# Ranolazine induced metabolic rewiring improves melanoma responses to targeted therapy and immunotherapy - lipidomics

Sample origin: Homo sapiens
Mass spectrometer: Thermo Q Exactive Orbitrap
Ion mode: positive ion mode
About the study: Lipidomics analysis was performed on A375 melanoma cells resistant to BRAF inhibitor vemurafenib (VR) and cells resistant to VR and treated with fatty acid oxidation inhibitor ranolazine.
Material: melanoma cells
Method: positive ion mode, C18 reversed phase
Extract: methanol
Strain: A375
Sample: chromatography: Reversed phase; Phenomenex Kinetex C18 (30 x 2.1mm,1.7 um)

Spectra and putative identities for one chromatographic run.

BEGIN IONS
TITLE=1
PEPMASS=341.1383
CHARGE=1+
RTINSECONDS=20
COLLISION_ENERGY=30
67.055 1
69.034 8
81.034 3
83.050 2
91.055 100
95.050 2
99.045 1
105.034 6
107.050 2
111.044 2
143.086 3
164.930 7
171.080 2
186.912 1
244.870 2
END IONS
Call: The ion is C20H21O5+. Estimated probability 1.00.
Assigned peaks: 69.034 C4H5O+; 91.055 C7H7+; 105.034 C7H5O+

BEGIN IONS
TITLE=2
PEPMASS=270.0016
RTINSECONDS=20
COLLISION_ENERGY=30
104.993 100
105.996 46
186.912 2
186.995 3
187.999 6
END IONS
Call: No annotation.

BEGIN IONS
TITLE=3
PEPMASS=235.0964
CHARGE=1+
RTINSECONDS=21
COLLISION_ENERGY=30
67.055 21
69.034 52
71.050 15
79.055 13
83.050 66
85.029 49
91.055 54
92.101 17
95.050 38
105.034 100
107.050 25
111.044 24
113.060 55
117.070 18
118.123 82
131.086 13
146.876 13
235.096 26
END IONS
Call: The ion is C13H15O4+. Estimated probability 0.92.
Assigned peaks: 67.055 C5H7+; 69.034 C4H5O+; 71.050 C4H7O+; 79.055 C6H7+; 83.050 C5H7O+; 85.029 C4H5O2+; 91.055 C7H7+; 95.050 C6H7O+; 105.034 C7H5O+; 107.050 C7H7O+; 111.044 C6H7O2+; 113.060 C6H9O2+; 117.070 C9H9+; 131.086 C10H11+; 235.096 precursor
Candidates, with the chance of each: 10-phenyl-3,6,9,11-tetraoxatricyclo[5.4.0.02,4]undecane, c1ccc(C2OCC3OCC4OC4C3O2)cc1 as [M+H]+, p=12%; 2-phenyl-4,4a,8,8a-tetrahydropyrano[3,2-d][1,3]dioxin-8-ol, OC1C=COC2COC(c3ccccc3)OC12 as [M+H]+, p=7%; OC1COC=CC2OC(c3ccccc3)OC12 as [M+H]+, p=6%; 2-phenyl-4,4a,8,8a-tetrahydropyrano[3,2-d][1,3]dioxin-7-one, O=C1COC2COC(c3ccccc3)OC2C1 as [M+H]+, p=4%; OC1CC(O)C2OC(c3ccccc3)OCC2O1 as [M+H-H2O]+ (in silico), p=4%; not listed, p=67%

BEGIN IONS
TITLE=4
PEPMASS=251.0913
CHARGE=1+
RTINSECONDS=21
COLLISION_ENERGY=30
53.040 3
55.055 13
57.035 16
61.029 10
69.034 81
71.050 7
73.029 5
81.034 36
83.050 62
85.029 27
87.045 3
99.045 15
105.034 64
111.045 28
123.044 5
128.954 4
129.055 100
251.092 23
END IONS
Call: The ion is C13H15O5+. Estimated probability 0.95.
Assigned peaks: 55.055 C4H7+; 57.035 C3H5O+; 61.029 C2H5O2+; 69.034 C4H5O+; 71.050 C4H7O+; 73.029 C3H5O2+; 81.034 C5H5O+; 83.050 C5H7O+; 85.029 C4H5O2+; 99.045 C5H7O2+; 105.034 C7H5O+; 111.045 C6H7O2+; 123.044 C7H7O2+; 129.055 C6H9O3+; 251.092 precursor

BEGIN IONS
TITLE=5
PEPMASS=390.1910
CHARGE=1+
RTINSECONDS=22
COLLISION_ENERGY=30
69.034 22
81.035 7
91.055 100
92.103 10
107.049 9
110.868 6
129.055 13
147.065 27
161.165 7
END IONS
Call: Likely formula C21H24O6 ([M+NH4]+, ion C21H28NO6+). Estimated probability 0.95.
Assigned peaks: 69.034 C4H5O+; 81.035 C5H5O+; 91.055 C7H7+; 107.049 C7H7O+; 129.055 C6H9O3+; 147.065 C6H11O4+
Candidates for C21H24O6 [M+NH4]+, with the chance of each: COC1OC2COC(c3ccccc3)OC2C(OCc2ccccc2)C1O, p=19%; COC1OC2COC(c3ccccc3)OC2C(O)C1OCc1ccccc1, p=6%; COC1C(OCc2ccccc2)OC2COC(c3ccccc3)OC2C1O, p=4%; not listed, p=71%

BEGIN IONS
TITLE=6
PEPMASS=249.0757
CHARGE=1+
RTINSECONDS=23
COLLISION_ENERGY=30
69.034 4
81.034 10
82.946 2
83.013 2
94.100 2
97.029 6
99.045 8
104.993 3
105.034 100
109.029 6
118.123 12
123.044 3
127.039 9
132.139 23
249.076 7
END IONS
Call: Best ion formula, uncertain: C13H13O5+. Estimated probability 0.78.
Assigned peaks: 69.034 C4H5O+; 81.034 C5H5O+; 97.029 C5H5O2+; 99.045 C5H7O2+; 105.034 C7H5O+; 109.029 C6H5O2+; 127.039 C6H7O3+; 249.076 precursor

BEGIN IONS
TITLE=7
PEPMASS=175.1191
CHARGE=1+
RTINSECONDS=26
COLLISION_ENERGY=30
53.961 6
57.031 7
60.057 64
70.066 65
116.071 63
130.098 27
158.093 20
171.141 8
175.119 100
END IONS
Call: C6H14N4O2, seen as [M+H]+. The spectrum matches Arginine, N=C(N)NCCCC(N)C(=O)O (MSI level 2).
Assigned peaks: 70.066 C4H8N+; 116.071 C5H10NO2+ (CH5N3 lost); 130.098 C5H12N3O+ (CH3NO lost); 158.093 C6H12N3O2+ (NH3 lost); 175.119 precursor

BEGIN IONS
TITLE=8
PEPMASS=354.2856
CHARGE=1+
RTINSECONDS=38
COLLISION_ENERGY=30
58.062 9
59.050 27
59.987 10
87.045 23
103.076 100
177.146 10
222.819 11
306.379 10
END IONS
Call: Likely formula C17H36O6 ([M+NH4]+, ion C17H40NO6+). Likely class: Organooxygen compounds. Estimated probability 0.90.
Assigned peaks: 59.050 C3H7O+; 87.045 C4H7O2+; 103.076 C5H11O2+
Candidates for C17H36O6 [M+NH4]+, with the chance of each: CCCCOCCOCCOCOCCOCCOCCCC, p=32%; not listed, p=68%

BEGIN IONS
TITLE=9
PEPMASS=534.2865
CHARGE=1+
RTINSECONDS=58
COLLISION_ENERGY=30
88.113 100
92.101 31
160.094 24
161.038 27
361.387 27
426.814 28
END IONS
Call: No annotation.

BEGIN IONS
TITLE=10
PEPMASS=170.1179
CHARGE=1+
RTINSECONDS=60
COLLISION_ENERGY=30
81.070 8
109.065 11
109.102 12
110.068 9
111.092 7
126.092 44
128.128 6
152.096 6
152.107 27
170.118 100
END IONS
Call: The ion is C9H16NO2+. Estimated probability 0.98.
Assigned peaks: 81.070 C6H9+ (C3H7NO2 lost); 109.065 C7H9O+ (C2H7NO lost); 109.102 C8H13+ (CH3NO2 lost); 126.092 C7H12NO+ (C2H4O lost); 152.107 C9H14NO+ (H2O lost); 170.118 precursor

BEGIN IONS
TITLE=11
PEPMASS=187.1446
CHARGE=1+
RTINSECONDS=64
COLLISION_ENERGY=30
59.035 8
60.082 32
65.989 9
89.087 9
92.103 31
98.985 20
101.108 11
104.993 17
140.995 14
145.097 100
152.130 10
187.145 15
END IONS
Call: The ion is C9H19N2O2+. This ion alone may not settle the call. Estimated probability 0.94.
Assigned peaks: 60.082 C3H10N+; 101.108 C5H13N2+ (C4H6O2 lost); 145.097 C6H13N2O2+ (C3H6 lost); 187.145 precursor

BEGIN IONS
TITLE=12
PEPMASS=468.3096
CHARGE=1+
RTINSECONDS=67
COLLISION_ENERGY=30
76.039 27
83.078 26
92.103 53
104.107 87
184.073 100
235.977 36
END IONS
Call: Fragments are those of a lysophosphatidylcholine. Mass fits LPC 14:0, C22H46NO7P, as [M+H]+.
Assigned peaks: 76.039 C2H6NO2+; 104.107 C5H14NO+; 184.073 C5H15NO4P+

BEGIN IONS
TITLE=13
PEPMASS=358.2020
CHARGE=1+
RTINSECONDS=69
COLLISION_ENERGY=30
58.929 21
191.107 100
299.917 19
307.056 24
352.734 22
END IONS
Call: The ion is C21H28NO4+. Estimated probability 0.92.
Assigned peaks: 191.107 C12H15O2+

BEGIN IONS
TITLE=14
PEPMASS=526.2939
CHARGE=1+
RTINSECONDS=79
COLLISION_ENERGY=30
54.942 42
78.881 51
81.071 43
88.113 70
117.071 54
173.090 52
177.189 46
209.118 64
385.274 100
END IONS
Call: LPE 22:6, C27H44NO7P, [M+H]+; lysophosphatidylethanolamine by its class-specific fragments.
Assigned peaks: 81.071 C6H9+; 88.113 C5H14N+; 117.071 C9H9+; 209.118 C12H17O3+

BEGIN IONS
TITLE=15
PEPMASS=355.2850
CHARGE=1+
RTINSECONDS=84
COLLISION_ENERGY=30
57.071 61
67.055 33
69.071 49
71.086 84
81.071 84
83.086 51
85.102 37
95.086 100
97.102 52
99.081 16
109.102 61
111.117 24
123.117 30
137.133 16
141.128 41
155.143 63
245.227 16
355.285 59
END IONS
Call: The ion is C21H39O4+. Estimated probability 1.00.
Assigned peaks: 57.071 C4H9+; 67.055 C5H7+; 69.071 C5H9+; 71.086 C5H11+; 81.071 C6H9+; 83.086 C6H11+; 85.102 C6H13+; 95.086 C7H11+; 97.102 C7H13+; 99.081 C6H11O+; 109.102 C8H13+; 111.117 C8H15+; 123.117 C9H15+; 137.133 C10H17+; 141.128 C9H17O+; 155.143 C10H19O+; 355.285 precursor

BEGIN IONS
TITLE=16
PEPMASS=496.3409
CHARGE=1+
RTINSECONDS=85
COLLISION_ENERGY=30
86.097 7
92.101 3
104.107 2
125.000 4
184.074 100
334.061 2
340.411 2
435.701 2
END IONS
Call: The ion is C24H51NO7P+. Likely class: Glycerophospholipids. Estimated probability 0.99.
Assigned peaks: 86.097 C5H12N+; 125.000 C2H6O4P+; 184.074 C5H15NO4P+

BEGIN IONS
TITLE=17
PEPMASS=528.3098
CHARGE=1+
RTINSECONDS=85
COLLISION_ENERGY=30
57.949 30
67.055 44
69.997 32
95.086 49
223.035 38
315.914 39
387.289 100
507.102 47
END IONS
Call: lysophosphatidylethanolamine; LPE 22:5; C27H46NO7P; [M+H]+.
Assigned peaks: 67.055 C5H7+; 95.086 C7H11+

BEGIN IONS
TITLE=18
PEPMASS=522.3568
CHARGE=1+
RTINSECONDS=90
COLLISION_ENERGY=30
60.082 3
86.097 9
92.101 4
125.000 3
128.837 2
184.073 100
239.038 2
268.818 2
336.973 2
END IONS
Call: The ion is C26H53NO7P+. Estimated probability 1.00.
Assigned peaks: 86.097 C5H12N+; 184.073 C5H15NO4P+

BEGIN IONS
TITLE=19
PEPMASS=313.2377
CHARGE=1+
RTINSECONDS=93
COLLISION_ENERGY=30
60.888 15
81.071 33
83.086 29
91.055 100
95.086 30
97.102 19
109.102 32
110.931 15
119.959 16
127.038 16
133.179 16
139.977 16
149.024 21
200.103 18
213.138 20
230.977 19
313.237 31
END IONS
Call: The ion is C18H33O4+. Estimated probability 0.92.
Assigned peaks: 81.071 C6H9+; 83.086 C6H11+; 91.055 C7H7+; 95.086 C7H11+; 97.102 C7H13+; 109.102 C8H13+; 313.237 precursor

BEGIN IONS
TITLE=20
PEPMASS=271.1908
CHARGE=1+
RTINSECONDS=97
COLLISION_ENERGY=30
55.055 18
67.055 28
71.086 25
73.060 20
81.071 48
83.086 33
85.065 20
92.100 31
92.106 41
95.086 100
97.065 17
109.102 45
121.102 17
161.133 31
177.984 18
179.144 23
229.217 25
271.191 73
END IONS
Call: The ion is C15H27O4+. Estimated probability 0.99.
Assigned peaks: 55.055 C4H7+; 67.055 C5H7+; 71.086 C5H11+; 81.071 C6H9+; 83.086 C6H11+; 85.065 C5H9O+; 95.086 C7H11+; 97.065 C6H9O+; 109.102 C8H13+; 121.102 C9H13+; 161.133 C12H17+; 179.144 C12H19O+ (C3H8O3 lost); 271.191 precursor

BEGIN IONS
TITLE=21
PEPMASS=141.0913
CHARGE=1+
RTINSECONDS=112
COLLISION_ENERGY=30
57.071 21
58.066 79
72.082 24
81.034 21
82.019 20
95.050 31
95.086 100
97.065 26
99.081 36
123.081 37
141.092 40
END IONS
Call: Likely formula C8H12O2 ([M+H]+, ion C8H13O2+). Estimated probability 0.90.
Assigned peaks: 57.071 C4H9+ (C4H4O2 lost); 81.034 C5H5O+ (C3H8O lost); 95.050 C6H7O+ (C2H6O lost); 95.086 C7H11+ (CH2O2 lost); 97.065 C6H9O+ (C2H4O lost); 99.081 C6H11O+ (C2H2O lost); 123.081 C8H11O+ (H2O lost); 141.092 precursor
Candidates for C8H12O2 [M+H]+, with the chance of each: 2,4-hexadienyl acetate, CC=CC=CCOC(C)=O, p=9%; pent-2-enyl prop-2-enoate, C=CC(=O)OCC=CCC, p=5%; 3-methylbut-2-enyl prop-2-enoate, C=CC(=O)OCC=C(C)C, p=3%; not listed, p=83%

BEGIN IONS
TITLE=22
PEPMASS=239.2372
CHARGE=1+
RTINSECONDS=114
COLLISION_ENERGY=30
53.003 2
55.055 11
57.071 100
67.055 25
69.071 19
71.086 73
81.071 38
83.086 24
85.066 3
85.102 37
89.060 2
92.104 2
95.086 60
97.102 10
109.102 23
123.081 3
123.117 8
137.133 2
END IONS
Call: The ion is C16H31O+. Likely class: Fatty Acyls. Estimated probability 1.00.
Assigned peaks: 55.055 C4H7+; 57.071 C4H9+; 67.055 C5H7+; 69.071 C5H9+; 71.086 C5H11+; 81.071 C6H9+; 83.086 C6H11+; 85.102 C6H13+; 95.086 C7H11+; 97.102 C7H13+; 109.102 C8H13+; 123.117 C9H15+

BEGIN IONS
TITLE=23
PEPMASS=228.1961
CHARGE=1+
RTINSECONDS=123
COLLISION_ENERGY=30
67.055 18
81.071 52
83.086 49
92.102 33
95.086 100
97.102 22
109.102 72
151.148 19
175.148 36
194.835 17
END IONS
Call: The ion is C13H26NO2+. Estimated probability 1.00.
Assigned peaks: 67.055 C5H7+; 81.071 C6H9+; 83.086 C6H11+; 95.086 C7H11+; 97.102 C7H13+; 109.102 C8H13+; 151.148 C11H19+ (C2H7NO2 lost); 175.148 C13H19+ (2 H2O + NH3 lost)

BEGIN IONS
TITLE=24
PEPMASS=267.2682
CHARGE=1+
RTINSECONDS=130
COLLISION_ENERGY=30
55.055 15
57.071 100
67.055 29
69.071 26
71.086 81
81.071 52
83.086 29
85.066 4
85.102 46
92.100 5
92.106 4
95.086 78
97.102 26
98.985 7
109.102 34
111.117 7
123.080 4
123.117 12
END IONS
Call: The ion is C18H35O+. Likely class: Fatty Acyls. Estimated probability 1.00.
Assigned peaks: 55.055 C4H7+; 57.071 C4H9+; 67.055 C5H7+; 69.071 C5H9+; 71.086 C5H11+; 81.071 C6H9+; 83.086 C6H11+; 85.066 C5H9O+; 85.102 C6H13+; 95.086 C7H11+; 97.102 C7H13+; 109.102 C8H13+; 111.117 C8H15+; 123.117 C9H15+

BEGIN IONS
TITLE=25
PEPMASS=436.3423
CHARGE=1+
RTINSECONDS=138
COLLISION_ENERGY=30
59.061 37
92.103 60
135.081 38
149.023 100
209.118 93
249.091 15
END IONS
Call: The ion is C26H46NO4+. Estimated probability 0.98.
Assigned peaks: 135.081 C9H11O+; 149.023 C8H5O3+; 209.118 C12H17O3+
Candidates for C26H42O4 [M+NH4]+, with the chance of each: bis(3,5,5-trimethylhexyl) benzene-1,4-dicarboxylate, CC(CCOC(=O)c1ccc(C(=O)OCCC(C)CC(C)(C)C)cc1)CC(C)(C)C, p=4%; bis(2-ethylheptyl) benzene-1,2-dicarboxylate, CCCCCC(CC)COC(=O)c1ccccc1C(=O)OCC(CC)CCCCC, p=4%; Octyl decyl phthalate, CCCCCCCCCCOC(=O)c1ccccc1C(=O)OCCCCCCCC, p=3%; not listed, p=89%

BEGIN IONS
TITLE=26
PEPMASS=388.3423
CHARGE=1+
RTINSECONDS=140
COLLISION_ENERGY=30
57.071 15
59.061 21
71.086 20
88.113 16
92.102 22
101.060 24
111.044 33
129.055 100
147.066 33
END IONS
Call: The ion is C22H46NO4+. Likely class: Fatty Acyls. Estimated probability 1.00.
Assigned peaks: 57.071 C4H9+; 71.086 C5H11+; 101.060 C5H9O2+; 111.044 C6H7O2+; 129.055 C6H9O3+; 147.066 C6H11O4+

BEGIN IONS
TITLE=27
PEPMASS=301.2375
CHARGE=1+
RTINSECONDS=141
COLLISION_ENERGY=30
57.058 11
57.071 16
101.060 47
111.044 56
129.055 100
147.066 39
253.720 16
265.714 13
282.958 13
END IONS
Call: Likely formula C17H32O4 ([M+H]+, ion C17H33O4+). Likely class: Fatty Acyls. Estimated probability 0.97.
Assigned peaks: 57.071 C4H9+; 101.060 C5H9O2+; 111.044 C6H7O2+; 129.055 C6H9O3+; 147.066 C6H11O4+
Candidates for C17H32O4 [M+H]+, with the chance of each: 6-O-octan-2-yl 1-O-propyl hexanedioate, CCCCCCC(C)OC(=O)CCCCC(=O)OCCC, p=9%; 6-O-(2-ethylhexyl) 1-O-propyl hexanedioate, CCCCC(CC)COC(=O)CCCCC(=O)OCCC, p=8%; 6-O-octyl 1-O-propyl hexanedioate, CCCCCCCCOC(=O)CCCCC(=O)OCCC, p=5%; not listed, p=78%

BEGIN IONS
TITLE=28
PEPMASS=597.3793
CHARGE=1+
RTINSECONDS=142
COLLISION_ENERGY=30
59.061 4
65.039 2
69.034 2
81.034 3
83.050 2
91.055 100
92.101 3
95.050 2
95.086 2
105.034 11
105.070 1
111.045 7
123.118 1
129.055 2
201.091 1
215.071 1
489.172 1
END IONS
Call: Likely formula C36H52O7 ([M+H]+, ion C36H53O7+). This ion alone may not settle the call. Estimated probability 0.77.
Assigned peaks: 91.055 C7H7+; 105.034 C7H5O+; 111.045 C6H7O2+

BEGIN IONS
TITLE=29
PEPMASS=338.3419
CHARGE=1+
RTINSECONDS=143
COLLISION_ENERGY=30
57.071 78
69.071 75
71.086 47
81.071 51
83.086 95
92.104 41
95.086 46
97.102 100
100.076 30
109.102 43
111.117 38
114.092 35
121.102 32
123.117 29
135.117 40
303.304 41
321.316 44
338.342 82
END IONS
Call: [M+H]+ of FA 22:1 amide, C22H43NO; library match, given at the level the spectrum supports.
Assigned peaks: 57.071 C4H9+; 69.071 C5H9+; 71.086 C5H11+; 81.071 C6H9+; 83.086 C6H11+; 95.086 C7H11+; 97.102 C7H13+; 100.076 C5H10NO+; 109.102 C8H13+; 111.117 C8H15+; 114.092 C6H12NO+; 121.102 C9H13+; 123.117 C9H15+; 135.117 C10H15+; 321.316 C22H41O+ (NH3 lost); 338.342 precursor
